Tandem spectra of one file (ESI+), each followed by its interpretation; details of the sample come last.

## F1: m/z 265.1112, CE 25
strong (>30%): 122.0712 [C6H8N3+]
medium (5-30%): 144.0474 [C6H10NOS+]
Assignment: Ion formula C12H17N4OS+; adduct and structure open. Retention 59 s.

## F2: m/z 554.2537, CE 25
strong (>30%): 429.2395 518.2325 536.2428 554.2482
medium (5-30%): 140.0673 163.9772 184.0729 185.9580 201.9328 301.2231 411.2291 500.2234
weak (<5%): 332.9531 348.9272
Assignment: Unknown. Retention 62 s.

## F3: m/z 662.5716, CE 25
strong (>30%): 341.3042 [C21H41O3+]
medium (5-30%): 81.0701 [C6H9+] 91.0545 [C7H7+] 95.0859 [C7H11+] 109.1015 [C8H13+] 110.9287 119.0852 [C9H11+] 140.0688 157.1024 [C12H13+] 184.0738 185.1340 203.1797 [C15H23+] 269.2253 287.2375 [C20H31O+] 301.2093 301.2441 361.2750 [C23H37O3+] 425.3945 531.4200 538.2795 556.9751 564.9893 627.5344 [C41H71O4+ (H2O + NH3 lost)] 644.3774
weak (<5%): 79.0266
Assignment: [M+NH4]+ of DG 18:0_20:4, C41H72O5 (rule-based lipid annotation). Retention 62 s.

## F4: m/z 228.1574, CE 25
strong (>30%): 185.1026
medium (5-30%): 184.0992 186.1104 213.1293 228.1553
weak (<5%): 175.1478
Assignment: Unknown. Retention 68 s.

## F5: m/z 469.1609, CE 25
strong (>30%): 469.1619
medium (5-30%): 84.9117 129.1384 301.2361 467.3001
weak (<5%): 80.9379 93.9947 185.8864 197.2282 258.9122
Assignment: Unassigned. Retention 68 s.

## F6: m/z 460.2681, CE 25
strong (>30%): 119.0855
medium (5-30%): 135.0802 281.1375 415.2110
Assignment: Unassigned. Retention 69 s.

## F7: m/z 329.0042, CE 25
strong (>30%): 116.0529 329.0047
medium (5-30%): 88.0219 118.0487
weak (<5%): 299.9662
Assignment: No confident match or formula. Retention 76 s.

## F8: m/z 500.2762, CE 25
strong (>30%): 359.2571
medium (5-30%): 79.0548 [C6H7+] 81.0703 [C6H9+] 84.9116 91.0546 [C7H7+] 93.0703 [C7H9+] 95.0859 [C7H11+] 105.0703 [C8H9+] 107.0856 [C8H11+] 117.0698 [C9H9+] 119.0856 [C9H11+] 121.1011 [C9H13+] 129.0544 [C6H9O3+] 131.0853 [C10H11+] 133.1007 [C10H13+] 145.1010 [C11H13+] 159.1168 [C12H15+] 201.1635 [C15H21+]
weak (<5%): 147.1165 [C11H15+] 173.1321 [C13H17+] 328.2626
Assignment: lysophosphatidylethanolamine; LPE 20:5; C25H42NO7P; [M+H]+. Retention 86 s.

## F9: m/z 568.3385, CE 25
strong (>30%): 184.0730 [C5H15NO4P+]
Assignment: [M+H]+ of LPC 22:6, C30H50NO7P (rule-based lipid annotation). Retention 89 s.

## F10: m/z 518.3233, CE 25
strong (>30%): 184.0729 [C5H15NO4P+]
medium (5-30%): 104.1071 [C5H14NO+] 518.3228 [precursor]
weak (<5%): 86.0968 [C5H12N+] 500.3121
Assignment: LPC 18:3, C26H48NO7P, [M+H]+; lysophosphatidylcholine by its class-specific fragments. Retention 90 s.

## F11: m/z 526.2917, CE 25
strong (>30%): 385.2726
medium (5-30%): 79.0547 [C6H7+] 81.0702 [C6H9+] 91.0546 [C7H7+] 93.0702 [C7H9+]
weak (<5%): 95.0858 [C7H11+] 105.0701 [C8H9+] 107.0856 [C8H11+] 119.0856 [C9H11+] 131.0854 [C10H11+] 133.1009 [C10H13+]
Assignment: Lipid: LPE 22:6 (C27H44NO7P, [M+H]+). Double-bond position and branching are not determined. Retention 92 s.

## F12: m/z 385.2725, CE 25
strong (>30%): 79.0547 [C6H7+] 81.0703 [C6H9+] 91.0545 [C7H7+] 93.0702 [C7H9+] 385.2725 [precursor]
medium (5-30%): 95.0858 [C7H11+] 105.0700 [C8H9+] 107.0856 [C8H11+] 109.1013 [C8H13+] 117.0699 [C9H9+] 119.0855 [C9H11+] 121.1011 [C9H13+] 129.0697 [C10H9+] 131.0853 [C10H11+] 133.1009 [C10H13+] 135.1166 [C10H15+] 143.0853 [C11H11+] 145.1009 [C11H13+] 147.1166 [C11H15+] 157.1009 [C12H13+] 159.1165 [C12H15+] 161.1321 [C12H17+] 171.1163 [C13H15+] 173.1321 [C13H17+]
weak (<5%): 95.0494 [C6H7O+] 97.0652 [C6H9O+] 109.0649 [C7H9O+] 135.0803 [C9H11O+] 141.0695 [C11H9+] 147.0802 [C10H11O+] 155.0852 [C12H11+] 161.0958 [C11H13O+] 169.1010 [C13H13+] 183.1163 [C14H15+] 185.1320 [C14H17+] 187.1474
Assignment: Ion formula C25H37O3+; adduct and structure open. Retention 93 s.

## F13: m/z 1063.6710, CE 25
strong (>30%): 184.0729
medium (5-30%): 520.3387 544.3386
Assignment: Unknown. Retention 95 s.

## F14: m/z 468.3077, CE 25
strong (>30%): 104.1072 [C5H14NO+] 184.0730 [C5H15NO4P+] 468.3078 [precursor]
medium (5-30%): 86.0969 [C5H12N+] 450.2974 [C22H45NO6P+ (H2O lost)]
Assignment: LPC 14:0, C22H46NO7P, [M+H]+; lysophosphatidylcholine by its class-specific fragments. Retention 95 s.

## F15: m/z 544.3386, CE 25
strong (>30%): 184.0731 [C5H15NO4P+]
medium (5-30%): 104.1072 [C5H14NO+]
weak (<5%): 86.0968 [C5H12N+] 544.3395 [precursor]
Assignment: LPC 20:4, C28H50NO7P, [M+H]+; lysophosphatidylcholine by its class-specific fragments. Double-bond position and branching are not determined. Retention 98 s.

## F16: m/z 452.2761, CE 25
strong (>30%): 311.2572
medium (5-30%): 280.2629 [C18H34NO+]
Assignment: Level 3: LPE 16:1 | C21H42NO7P | [M+H]+. Double-bond position and branching are not determined. Retention 98 s.

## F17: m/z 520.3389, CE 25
strong (>30%): 184.0730 [C5H15NO4P+]
medium (5-30%): 104.1072 [C5H14NO+] 520.3388 [precursor]
Assignment: Level 3: LPC 18:2 | C26H50NO7P | [M+H]+. Retention 99 s.

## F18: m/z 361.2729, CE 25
strong (>30%): 79.0547 [C6H7+] 81.0704 [C6H9+] 91.0546 [C7H7+] 93.0702 [C7H9+] 95.0859 [C7H11+] 105.0701 [C8H9+] 107.0857 [C8H11+] 119.0856 [C9H11+] 121.1012 [C9H13+] 129.0546 [C6H9O3+] 131.0854 [C10H11+] 133.1011 [C10H13+] 203.1792 [C15H23+] 361.2730 [precursor]
medium (5-30%): 83.0860 [C6H11+] 85.0652 [C5H9O+] 97.0651 [C6H9O+] 109.1014 [C8H13+] 116.0530 117.0700 [C9H9+] 123.0805 [C8H11O+] 123.1168 [C9H15+] 129.0699 [C10H9+] 135.1167 [C10H15+] 143.0856 [C11H11+] 145.1010 [C11H13+] 147.1166 [C11H15+] 149.1322 [C11H17+] 157.1008 [C12H13+] 159.1165 [C12H15+] 161.1323 [C12H17+] 171.1165 [C13H15+] 175.1477 [C13H19+] 185.1322 [C14H17+] 189.1635 [C14H21+] 269.2256
Assignment: Ion formula C23H37O3+; adduct and structure open. Retention 99 s.

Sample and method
Source: Mus musculus
Mass spectrometer: Thermo Q Exactive Plus Orbitrap
Genotype: wild type
Treatment: 24 h fasting then N-acetylcysteine
Method: positive mode, reversed phase C18
Time: 3 h NAC
Material: liver
This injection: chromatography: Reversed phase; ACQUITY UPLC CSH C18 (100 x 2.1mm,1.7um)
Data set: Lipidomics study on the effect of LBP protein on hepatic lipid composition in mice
